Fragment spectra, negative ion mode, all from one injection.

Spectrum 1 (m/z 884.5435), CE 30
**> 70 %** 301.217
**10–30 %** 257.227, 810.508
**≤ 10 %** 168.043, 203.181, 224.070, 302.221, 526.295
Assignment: PC 20:5_20:5, C48H76NO8P, [M+CH3COO]-; phosphatidylcholine by its class-specific fragments. It comes off at 6.5 min.
Assigned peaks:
  m/z 810.508 C47H73NO8P- (loss of C3H6O2)
  m/z 526.295 C27H45NO7P-
  m/z 301.217 C20H29O2-
  m/z 257.227 C19H29-
  m/z 224.070 C7H15NO5P-
  m/z 168.043 C4H11NO4P-

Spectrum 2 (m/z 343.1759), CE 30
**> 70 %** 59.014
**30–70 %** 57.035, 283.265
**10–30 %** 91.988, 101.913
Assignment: Ion formula C17H27O7-; adduct and structure open. It comes off at 6.5 min.
Assigned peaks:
  m/z 59.014 C2H3O2-
  m/z 57.035 C3H5O-

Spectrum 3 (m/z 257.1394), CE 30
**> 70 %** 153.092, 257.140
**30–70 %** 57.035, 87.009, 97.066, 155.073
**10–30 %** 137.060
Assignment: Ion formula C13H21O5-; adduct and structure open. It comes off at 6.5 min.
Assigned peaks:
  m/z 257.140 precursor
  m/z 153.092 C9H13O2- (loss of C4H8O3)
  m/z 137.060 C8H9O2- (loss of C5H12O3)
  m/z 97.066 C6H9O- (loss of C7H12O4)
  m/z 87.009 C3H3O3- (loss of C10H18O2)
  m/z 57.035 C3H5O-

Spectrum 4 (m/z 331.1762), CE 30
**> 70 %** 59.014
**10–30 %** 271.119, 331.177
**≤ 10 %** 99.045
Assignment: Ion formula C16H27O7-; adduct and structure open. It comes off at 6.5 min.
Assigned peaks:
  m/z 331.177 precursor
  m/z 271.119 C13H19O6- (loss of C3H8O)
  m/z 99.045 C5H7O2-
  m/z 59.014 C2H3O2-

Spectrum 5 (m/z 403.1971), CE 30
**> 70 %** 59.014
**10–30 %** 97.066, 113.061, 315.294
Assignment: Ion formula C19H31O9-; adduct and structure open. It comes off at 6.5 min.
Assigned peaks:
  m/z 113.061 C6H9O2-
  m/z 97.066 C6H9O-
  m/z 59.014 C2H3O2-

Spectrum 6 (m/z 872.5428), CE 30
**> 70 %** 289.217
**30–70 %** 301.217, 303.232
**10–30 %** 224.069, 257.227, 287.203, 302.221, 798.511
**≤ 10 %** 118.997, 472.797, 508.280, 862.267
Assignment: Level 3: PC 19:4_20:5 | C47H76NO8P | [M+CH3COO]-. It comes off at 6.5 min.
Assigned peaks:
  m/z 301.217 C20H29O2-
  m/z 289.217 C19H29O2-
  m/z 257.227 C19H29-
  m/z 224.069 C7H15NO5P-

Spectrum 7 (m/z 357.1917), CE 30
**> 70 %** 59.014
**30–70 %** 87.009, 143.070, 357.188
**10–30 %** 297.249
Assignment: Ion formula C18H29O7-; adduct and structure open. It comes off at 6.5 min.
Assigned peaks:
  m/z 357.188 precursor
  m/z 143.070 C7H11O3-
  m/z 87.009 C3H3O3-
  m/z 59.014 C2H3O2-

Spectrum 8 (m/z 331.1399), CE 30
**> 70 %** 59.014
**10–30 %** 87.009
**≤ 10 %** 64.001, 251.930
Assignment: Ion formula C15H23O8-; adduct and structure open. It comes off at 6.5 min.
Assigned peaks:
  m/z 87.009 C3H3O3-
  m/z 59.014 C2H3O2-

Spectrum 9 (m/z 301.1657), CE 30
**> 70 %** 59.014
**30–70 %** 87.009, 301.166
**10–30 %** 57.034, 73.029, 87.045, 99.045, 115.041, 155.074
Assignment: Ion formula C15H25O6-; adduct and structure open. It comes off at 6.5 min.
Assigned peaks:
  m/z 301.166 precursor
  m/z 115.041 C5H7O3- (loss of C10H18O3)
  m/z 99.045 C5H7O2-
  m/z 87.045 C4H7O2-
  m/z 87.009 C3H3O3-
  m/z 73.029 C3H5O2-
  m/z 59.014 C2H3O2-
  m/z 57.034 C3H5O-

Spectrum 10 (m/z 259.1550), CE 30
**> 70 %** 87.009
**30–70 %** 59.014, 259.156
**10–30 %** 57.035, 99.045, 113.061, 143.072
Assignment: Ion formula C13H23O5-; adduct and structure open. It comes off at 6.5 min.
Assigned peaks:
  m/z 259.156 precursor
  m/z 143.072 C7H11O3- (loss of C6H12O2)
  m/z 113.061 C6H9O2- (loss of C7H14O3)
  m/z 99.045 C5H7O2- (loss of C8H16O3)
  m/z 87.009 C3H3O3- (loss of C10H20O2)
  m/z 59.014 C2H3O2-
  m/z 57.035 C3H5O-

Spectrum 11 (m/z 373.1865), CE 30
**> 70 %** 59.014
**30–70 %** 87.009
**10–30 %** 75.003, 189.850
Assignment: Ion formula C18H29O8-; adduct and structure open. It comes off at 6.4 min.
Assigned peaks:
  m/z 87.009 C3H3O3-
  m/z 59.014 C2H3O2-

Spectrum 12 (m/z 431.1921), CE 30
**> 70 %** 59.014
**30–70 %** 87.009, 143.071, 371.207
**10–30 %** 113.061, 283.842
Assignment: Ion formula C20H31O10-; adduct and structure open. It comes off at 6.5 min.
Assigned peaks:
  m/z 143.071 C7H11O3-
  m/z 113.061 C6H9O2-
  m/z 87.009 C3H3O3-
  m/z 59.014 C2H3O2-

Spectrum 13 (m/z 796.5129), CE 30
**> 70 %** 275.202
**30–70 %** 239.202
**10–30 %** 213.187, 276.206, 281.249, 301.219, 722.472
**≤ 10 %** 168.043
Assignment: Ion formula probably C43H75NO10P-. It comes off at 6.5 min.
Assigned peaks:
  m/z 281.249 C18H33O2-
  m/z 275.202 C18H27O2-
  m/z 239.202 C15H27O2-
  m/z 168.043 C4H11NO4P-

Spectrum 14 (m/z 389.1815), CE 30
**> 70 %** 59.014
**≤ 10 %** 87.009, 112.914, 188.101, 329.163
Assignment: Ion formula C18H29O9-; adduct and structure open. It comes off at 6.5 min.
Assigned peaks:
  m/z 87.009 C3H3O3-
  m/z 59.014 C2H3O2-

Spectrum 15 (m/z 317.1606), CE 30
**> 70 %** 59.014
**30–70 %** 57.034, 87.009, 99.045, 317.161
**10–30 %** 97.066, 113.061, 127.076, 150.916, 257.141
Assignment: Ion formula C15H25O7-; adduct and structure open. It comes off at 6.5 min.
Assigned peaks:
  m/z 317.161 precursor
  m/z 127.076 C7H11O2- (loss of C8H14O5)
  m/z 113.061 C6H9O2-
  m/z 99.045 C5H7O2-
  m/z 97.066 C6H9O-
  m/z 87.009 C3H3O3-
  m/z 59.014 C2H3O2-
  m/z 57.034 C3H5O-

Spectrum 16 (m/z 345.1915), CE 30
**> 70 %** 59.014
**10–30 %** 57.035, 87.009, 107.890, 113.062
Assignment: Ion formula C17H29O7-; adduct and structure open. It comes off at 6.5 min.
Assigned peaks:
  m/z 113.062 C6H9O2-
  m/z 87.009 C3H3O3-
  m/z 59.014 C2H3O2-
  m/z 57.035 C3H5O-

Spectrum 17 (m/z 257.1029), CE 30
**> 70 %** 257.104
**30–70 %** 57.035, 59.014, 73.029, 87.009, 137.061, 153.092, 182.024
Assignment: Ion formula C12H17O6-; adduct and structure open. It comes off at 6.5 min.
Assigned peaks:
  m/z 257.104 precursor
  m/z 153.092 C9H13O2- (loss of C3H4O4)
  m/z 137.061 C8H9O2- (loss of C4H8O4)
  m/z 87.009 C3H3O3- (loss of C9H14O3)
  m/z 73.029 C3H5O2- (loss of C9H12O4)
  m/z 59.014 C2H3O2- (loss of C10H14O4)
  m/z 57.035 C3H5O-

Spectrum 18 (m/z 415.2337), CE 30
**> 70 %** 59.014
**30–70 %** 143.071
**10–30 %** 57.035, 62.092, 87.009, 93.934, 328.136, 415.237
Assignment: Ion formula C21H35O8-; adduct and structure open. It comes off at 6.5 min.
Assigned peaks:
  m/z 415.237 precursor
  m/z 143.071 C7H11O3-
  m/z 87.009 C3H3O3-
  m/z 59.014 C2H3O2-
  m/z 57.035 C3H5O-

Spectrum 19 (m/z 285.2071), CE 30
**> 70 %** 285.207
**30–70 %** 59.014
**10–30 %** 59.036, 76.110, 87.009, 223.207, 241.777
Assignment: Ion formula C16H29O4-; adduct and structure open. It comes off at 6.4 min.
Assigned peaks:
  m/z 285.207 precursor
  m/z 223.207 C15H27O- (loss of CH2O3)
  m/z 87.009 C3H3O3- (loss of C13H26O)
  m/z 59.014 C2H3O2-

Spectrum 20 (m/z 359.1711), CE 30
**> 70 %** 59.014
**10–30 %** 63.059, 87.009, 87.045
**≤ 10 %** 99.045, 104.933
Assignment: Ion formula C17H27O8-; adduct and structure open. It comes off at 6.5 min.
Assigned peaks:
  m/z 99.045 C5H7O2-
  m/z 87.045 C4H7O2-
  m/z 87.009 C3H3O3-
  m/z 59.014 C2H3O2-

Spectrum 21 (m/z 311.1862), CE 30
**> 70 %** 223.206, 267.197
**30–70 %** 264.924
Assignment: Ion formula C17H27O5-; adduct and structure open. It comes off at 6.5 min.
Assigned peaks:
  m/z 267.197 C16H27O3- (loss of CO2)
  m/z 223.206 C15H27O- (loss of C2O4)

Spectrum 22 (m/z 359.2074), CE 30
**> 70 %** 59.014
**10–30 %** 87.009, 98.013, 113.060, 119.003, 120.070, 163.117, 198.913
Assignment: Ion formula C18H31O7-; adduct and structure open. It comes off at 6.5 min.
Assigned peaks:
  m/z 113.060 C6H9O2-
  m/z 87.009 C3H3O3-
  m/z 59.014 C2H3O2-

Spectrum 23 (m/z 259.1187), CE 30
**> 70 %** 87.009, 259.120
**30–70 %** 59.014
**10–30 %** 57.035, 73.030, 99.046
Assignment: Ion formula C12H19O6-; adduct and structure open. It comes off at 6.5 min.
Assigned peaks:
  m/z 259.120 precursor
  m/z 99.046 C5H7O2- (loss of C7H12O4)
  m/z 87.009 C3H3O3- (loss of C9H16O3)
  m/z 73.030 C3H5O2- (loss of C9H14O4)
  m/z 59.014 C2H3O2-
  m/z 57.035 C3H5O-

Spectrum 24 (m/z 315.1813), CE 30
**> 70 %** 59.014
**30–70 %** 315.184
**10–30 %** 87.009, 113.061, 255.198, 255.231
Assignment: Ion formula C16H27O6-; adduct and structure open. It comes off at 6.5 min.
Assigned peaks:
  m/z 315.184 precursor
  m/z 113.061 C6H9O2-
  m/z 87.009 C3H3O3-
  m/z 59.014 C2H3O2-

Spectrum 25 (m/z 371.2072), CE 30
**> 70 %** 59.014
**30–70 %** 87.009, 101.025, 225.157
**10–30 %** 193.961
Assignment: Ion formula C19H31O7-; adduct and structure open. It comes off at 6.4 min.
Assigned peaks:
  m/z 101.025 C4H5O3-
  m/z 87.009 C3H3O3-
  m/z 59.014 C2H3O2-

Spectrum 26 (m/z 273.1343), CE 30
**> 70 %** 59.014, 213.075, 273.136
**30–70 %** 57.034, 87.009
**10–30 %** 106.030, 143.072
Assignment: Ion formula C13H21O6-; adduct and structure open. It comes off at 6.5 min.
Assigned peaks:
  m/z 273.136 precursor
  m/z 143.072 C7H11O3- (loss of C6H10O3)
  m/z 87.009 C3H3O3- (loss of C10H18O3)
  m/z 59.014 C2H3O2-
  m/z 57.034 C3H5O-

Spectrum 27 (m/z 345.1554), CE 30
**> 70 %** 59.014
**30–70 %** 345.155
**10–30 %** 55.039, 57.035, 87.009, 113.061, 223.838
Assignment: Ion formula C16H25O8-; adduct and structure open. It comes off at 6.5 min.
Assigned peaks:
  m/z 345.155 precursor
  m/z 113.061 C6H9O2-
  m/z 87.009 C3H3O3-
  m/z 59.014 C2H3O2-
  m/z 57.035 C3H5O-

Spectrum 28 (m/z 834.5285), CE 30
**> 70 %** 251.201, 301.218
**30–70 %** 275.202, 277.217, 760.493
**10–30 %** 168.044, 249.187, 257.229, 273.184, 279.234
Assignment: [M+CH3COO]- of PC 36:7, C44H74NO8P (rule-based lipid annotation). It comes off at 6.5 min.
Assigned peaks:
  m/z 760.493 C43H71NO8P- (loss of C3H6O2)
  m/z 301.218 C20H29O2-
  m/z 277.217 C18H29O2-
  m/z 275.202 C18H27O2-
  m/z 251.201 C16H27O2-
  m/z 249.187 C16H25O2-
  m/z 168.044 C4H11NO4P-

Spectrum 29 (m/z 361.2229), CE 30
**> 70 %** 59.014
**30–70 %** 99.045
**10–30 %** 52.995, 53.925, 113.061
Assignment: Ion formula C18H33O7-; adduct and structure open. It comes off at 6.4 min.
Assigned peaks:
  m/z 113.061 C6H9O2-
  m/z 99.045 C5H7O2-
  m/z 59.014 C2H3O2-

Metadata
MS platform: Thermo Orbitrap ID-X Tribrid
Method: negative mode lipidomics, C18
Run type: pooled QC
Run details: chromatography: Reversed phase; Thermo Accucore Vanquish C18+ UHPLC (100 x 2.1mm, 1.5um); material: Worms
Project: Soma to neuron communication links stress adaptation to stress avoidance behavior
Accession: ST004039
